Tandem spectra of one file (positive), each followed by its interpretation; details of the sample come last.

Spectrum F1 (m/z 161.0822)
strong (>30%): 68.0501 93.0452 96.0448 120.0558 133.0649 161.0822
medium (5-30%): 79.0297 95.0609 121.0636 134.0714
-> Composition C8H9N4+; not identified further. Observed at 4 s.
Assigned peaks: 68.0501 = C4H6N+; 79.0297 = C4H3N2+; 93.0452 = C5H5N2+; 95.0609 = C5H7N2+; 120.0558 = C6H6N3+; 121.0636 = C6H7N3+•; 134.0714 = C7H8N3+; 161.0822 = C8H9N4+ precursor

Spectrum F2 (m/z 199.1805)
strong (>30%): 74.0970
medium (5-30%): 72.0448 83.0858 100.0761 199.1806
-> Likely formula C11H22N2O ([M+H]+, ion C11H23N2O+). Observed at 6 s.
Chance of each structure for C11H22N2O [M+H]+: 3-cyclohexyl-1,1-diethylurea, CCN(CC)C(=O)NC1CCCCC1, p=20%; something else, p=80%
Assigned peaks: 72.0448 = C3H6NO+; 74.0970 = C4H12N+; 83.0858 = C6H11+; 100.0761 = C5H10NO+; 199.1806 = C11H23N2O+ precursor

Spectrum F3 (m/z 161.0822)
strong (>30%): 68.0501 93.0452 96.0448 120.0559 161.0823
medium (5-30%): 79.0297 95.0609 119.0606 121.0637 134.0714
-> Composition C8H9N4+; not identified further. Observed at 10 s.
Assigned peaks: 68.0501 = C4H6N+; 79.0297 = C4H3N2+; 93.0452 = C5H5N2+; 95.0609 = C5H7N2+; 119.0606 = C7H7N2+; 120.0559 = C6H6N3+; 121.0637 = C6H7N3+•; 134.0714 = C7H8N3+; 161.0823 = C8H9N4+ precursor

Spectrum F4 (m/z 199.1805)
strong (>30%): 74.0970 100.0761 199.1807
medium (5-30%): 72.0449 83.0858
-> Likely formula C11H22N2O ([M+H]+, ion C11H23N2O+). Observed at 11 s.
Chance of each structure for C11H22N2O [M+H]+: 3-cyclohexyl-1,1-diethylurea, CCN(CC)C(=O)NC1CCCCC1, p=20%; something else, p=80%
Assigned peaks: 72.0449 = C3H6NO+; 74.0970 = C4H12N+; 83.0858 = C6H11+; 100.0761 = C5H10NO+; 199.1807 = C11H23N2O+ precursor

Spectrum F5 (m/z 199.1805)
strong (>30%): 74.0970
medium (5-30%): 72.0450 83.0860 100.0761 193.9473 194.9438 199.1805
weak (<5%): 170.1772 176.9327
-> Likely formula C11H22N2O ([M+H]+, ion C11H23N2O+). Observed at 18 s.
Chance of each structure for C11H22N2O [M+H]+: 3-cyclohexyl-1,1-diethylurea, CCN(CC)C(=O)NC1CCCCC1, p=20%; something else, p=80%
Assigned peaks: 72.0450 = C3H6NO+; 74.0970 = C4H12N+; 83.0860 = C6H11+; 100.0761 = C5H10NO+; 199.1805 = C11H23N2O+ precursor

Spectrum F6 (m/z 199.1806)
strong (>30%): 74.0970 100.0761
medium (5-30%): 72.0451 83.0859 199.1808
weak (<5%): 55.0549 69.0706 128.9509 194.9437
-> Likely formula C11H22N2O ([M+H]+, ion C11H23N2O+). Observed at 23 s.
Chance of each structure for C11H22N2O [M+H]+: 3-cyclohexyl-1,1-diethylurea, CCN(CC)C(=O)NC1CCCCC1, p=20%; something else, p=80%
Assigned peaks: 72.0451 = C3H6NO+; 74.0970 = C4H12N+; 83.0859 = C6H11+; 100.0761 = C5H10NO+; 199.1808 = C11H23N2O+ precursor

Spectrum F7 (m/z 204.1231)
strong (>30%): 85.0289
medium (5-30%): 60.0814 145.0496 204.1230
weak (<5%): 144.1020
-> Composition C9H18NO4+; not identified further. Observed at 39 s.
Assigned peaks: 60.0814 = C3H10N+; 85.0289 = C4H5O2+; 145.0496 = C6H9O4+; 204.1230 = C9H18NO4+ precursor

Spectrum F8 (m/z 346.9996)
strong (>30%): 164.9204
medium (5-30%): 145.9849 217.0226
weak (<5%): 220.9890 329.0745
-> Unknown. Observed at 42 s.

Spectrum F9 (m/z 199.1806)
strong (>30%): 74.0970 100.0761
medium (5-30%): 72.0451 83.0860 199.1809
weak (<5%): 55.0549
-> Likely formula C11H22N2O ([M+H]+, ion C11H23N2O+). Observed at 43 s.
Chance of each structure for C11H22N2O [M+H]+: 3-cyclohexyl-1,1-diethylurea, CCN(CC)C(=O)NC1CCCCC1, p=20%; something else, p=80%
Assigned peaks: 72.0451 = C3H6NO+; 74.0970 = C4H12N+; 83.0860 = C6H11+; 100.0761 = C5H10NO+; 199.1809 = C11H23N2O+ precursor

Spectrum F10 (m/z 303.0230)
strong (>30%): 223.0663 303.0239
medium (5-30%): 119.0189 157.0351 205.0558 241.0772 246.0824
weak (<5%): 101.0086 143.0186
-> Unknown. Observed at 44 s.

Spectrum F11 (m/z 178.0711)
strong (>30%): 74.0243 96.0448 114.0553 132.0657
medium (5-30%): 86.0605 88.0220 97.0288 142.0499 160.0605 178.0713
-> Composition C6H12NO5+; not identified further. Observed at 45 s.
Assigned peaks: 74.0243 = C2H4NO2+; 86.0605 = C4H8NO+; 96.0448 = C5H6NO+; 97.0288 = C5H5O2+; 114.0553 = C5H8NO2+; 132.0657 = C5H10NO3+; 142.0499 = C6H8NO3+; 160.0605 = C6H10NO4+; 178.0713 = C6H12NO5+ precursor

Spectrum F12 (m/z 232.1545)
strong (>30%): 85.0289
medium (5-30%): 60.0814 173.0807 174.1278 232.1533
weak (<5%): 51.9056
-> [M+H]+ of CAR 4:0, C11H21NO4 (rule-based lipid annotation). Observed at 46 s.
Assigned peaks: 60.0814 = C3H10N+; 85.0289 = C4H5O2+; 173.0807 = C8H13O4+; 232.1533 = C11H22NO4+ precursor

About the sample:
Organism: Alaria esculenta
Instrument: Q Exactive HF
Preparation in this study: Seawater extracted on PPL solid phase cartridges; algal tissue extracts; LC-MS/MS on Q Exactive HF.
Material: algal tissue extract
Setting: kelp forest site 2
Dataset: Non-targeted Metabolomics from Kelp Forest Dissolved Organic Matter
